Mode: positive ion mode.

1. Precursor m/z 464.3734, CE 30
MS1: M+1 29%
88.1120|13(C5H14N+) 74.0963|100(C4H12N+)
Assignment: Ion formula probably C28H50NO4+. Confidence 0.78. RT = 1573 s

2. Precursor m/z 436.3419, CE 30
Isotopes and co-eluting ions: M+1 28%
167.0337|23(C8H7O4+) 149.0231|100(C8H5O3+) 71.0854|17(C5H11+) 57.0698|10(C4H9+)
Assignment: C26H46NO4+; most likely C26H42O4 as [M+NH4]+. No structure assigned. Class: Benzene and substituted derivatives. Confidence 0.96. RT = 1574 s

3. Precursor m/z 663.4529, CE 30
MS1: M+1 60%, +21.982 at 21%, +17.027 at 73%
607.3904|16(C38H56O4P+) 551.3273|55(C34H48O4P+) 496.2730|9 495.2657|100(C30H40O4P+) 439.2035|26(C26H32O4P+) 383.1371|7 376.0355|5 192.0479|5 88.8851|4
Assignment: C42H63O4P, seen as [M+H]+. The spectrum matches Tris(2,4-di-tert-butylphenyl)phosphate, CC(C)(C)c1ccc(OP(=O)(Oc2ccc(C(C)(C)C)cc2C(C)(C)C)Oc2ccc(C(C)(C)C)cc2C(C)(C)C)c(C(C)(C)C)c1 (MSI level 2). Stereochemistry is not determined. (Organic phosphoric acids and derivatives). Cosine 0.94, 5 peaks. RT = 1574 s

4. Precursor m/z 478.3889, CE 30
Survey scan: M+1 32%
88.1120|100(C5H14N+)
Assignment: The ion is C29H52NO4+. Class: Steroids and steroid derivatives. Confidence 0.92. RT = 1575 s

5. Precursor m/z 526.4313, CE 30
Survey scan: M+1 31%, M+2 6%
327.2015|34(C14H31O8+) 283.1751|5(C12H27O7+) 239.1486|4(C10H23O6+) 177.1120|25 133.0858|100 89.0596|87 88.1118|4
Assignment: C27H60NO8+; most likely C27H56O8 as [M+NH4]+. No structure assigned. Class: Organooxygen compounds. Confidence 0.99. RT = 1576 s.
Structure candidates for C27H56O8 [M+NH4]+, most likely first: CCCCCCCCCCCCCOCCOCCOCCOCCOCCOCCOCCO 0.19; CCCCCCCCCCCC(C)OCCOCCOCCOCCOCCOCCOCCO (in silico) 0.10; not listed 0.71

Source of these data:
Species: Caenorhabditis elegans
MS platform: Thermo Orbitrap ID-X Tribrid
This injection: genotype: osm-8(dr170) ptr-23(dr180) double mutant; method: positive mode lipidomics, C18; time: day 1 adult; material: whole worms (day 1 adults); medium: NGM plates with OP50, 51 mM NaCl; sample source: C.Elegans tissue
Study: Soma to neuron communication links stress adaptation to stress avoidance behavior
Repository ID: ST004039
